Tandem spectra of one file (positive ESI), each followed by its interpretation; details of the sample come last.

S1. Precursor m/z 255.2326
Large, >30%:
107.0843 [C8H11+ (loss of C8H20O2)] 109.0999 [C8H13+ (loss of C8H18O2)] 135.1167 [C10H15+ (loss of C6H16O2)] 139.1111 [C9H15O+ (loss of C7H16O)] 153.1269 [C10H17O+ (loss of C6H14O)] 163.1451 219.2102 [C16H27+ (loss of 2 H2O)] 237.2201 [C16H29O+ (loss of H2O)]
Medium, 5-30%:
91.0569 95.0861 [C7H11+ (loss of C9H20O2)] 97.1013 [C7H13+ (loss of C9H18O2)] 111.1155 [C8H15+ (loss of C8H16O2)] 113.0949 [C7H13O+ (loss of C9H18O)] 121.0990 [C9H13+ (loss of C7H18O2)] 123.1140 125.0960 [C8H13O+ (loss of C8H18O)] 137.1317 [C10H17+ (loss of C6H14O2)] 139.1479 [C10H19+ (loss of C6H12O2)] 140.1108 149.1332 167.1428 [C11H19O+ (loss of C5H12O)] 171.1353 [C10H19O2+ (loss of C6H12)] 177.1616 [C13H21+ (loss of C3H10O2)] 181.1567 [C12H21O+ (loss of C4H10O)] 215.1958 220.2122 238.2197 255.2301 [C16H31O2+ precursor]
Interpretation: The ion is C16H31O2+. Retention time: 430 s.

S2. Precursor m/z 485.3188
Large, >30%:
195.1220 [C8H19O5+] 405.3558 [C23H49O5+ (loss of SO3)]
Medium, 5-30%:
101.0624 107.0877 133.0847 [C6H13O3+] 177.1120 [C8H17O4+] 233.1844 406.3607 443.8115 482.3665 483.3772
Small, <5%:
96.0846 134.0866 178.1170 187.0911 188.0998 196.1240 211.1380 221.1454 234.1052 281.1942 [C13H29O6+] 286.2577 300.2930 311.2910 340.2825 407.3605 451.3528 463.8352
Interpretation: Likely formula C23H48O8S ([M+H]+, ion C23H49O8S+). Retention time: 477 s.
Candidates for C23H48O8S [M+H]+, with the chance of each: CCCCCCCCCCCCCCCOCCOCCOCCOCCOS(=O)(=O)O, p=0.52; none of these, p=0.48

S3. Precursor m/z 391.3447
Large, >30%:
133.0855 195.1214 [C8H19O5+ (loss of C14H28)]
Medium, 5-30%:
107.0697 [C4H11O3+] 149.0219 151.0966 [C6H15O4+] 167.0302 177.1112 196.1254 197.2259 [C14H29+ (loss of C8H18O5)] 295.2585 [C19H35O2+ (loss of C3H12O3)] 388.3921 389.2981 389.3991
Small, <5%:
113.1312 [C8H17+] 117.0886 125.1346 127.1474 134.0888 157.0988 198.2290 209.1336 262.0859 285.2741 296.2617 301.2702 329.2329 371.2937 389.1201
Interpretation: Likely formula C22H46O5 ([M+H]+, ion C22H47O5+). Class: Organooxygen compounds. Retention time: 440 s.
Candidates for C22H46O5 [M+H]+, with the chance of each: 2-[2-[2-(2-tetradecoxyethoxy)ethoxy]ethoxy]ethanol, CCCCCCCCCCCCCCOCCOCCOCCOCCO, p=0.52; none of these, p=0.48

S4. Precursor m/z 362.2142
Large, >30%:
203.0714 204.0789 [C15H10N+ (loss of C9H18O2)] 232.0746 [C16H10NO+ (loss of C8H18O)] 250.0846 [C16H12NO2+ (loss of C8H16)]
Medium, 5-30%:
105.0328 [C7H5O+] 163.0739 [C10H11O2+ (loss of C14H17N)] 176.0598 177.0689 [C14H9+ (loss of C10H19NO2)] 178.0716 205.0766 206.0930 [C15H12N+ (loss of C9H16O2)] 233.0779 251.0871
Small, <5%:
164.0787 179.0585 195.0791 [C14H11O+ (loss of C10H17NO)] 202.0604 319.2856
Interpretation: Likely formula C24H27NO2 ([M+H]+, ion C24H28NO2+). Class: Benzene and substituted derivatives. Retention time: 438 s.
Candidates for C24H27NO2 [M+H]+, with the chance of each: Octocrylene, CCCCC(CC)COC(=O)C(C#N)=C(c1ccccc1)c1ccccc1, p=0.33; octan-2-yl 2-cyano-3,3-diphenylprop-2-enoate, CCCCCCC(C)OC(=O)C(C#N)=C(c1ccccc1)c1ccccc1, p=0.04; none of these, p=0.63

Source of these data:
Sample origin: Homo sapiens
Mass spectrometer: maXis
Material: skin swab
Data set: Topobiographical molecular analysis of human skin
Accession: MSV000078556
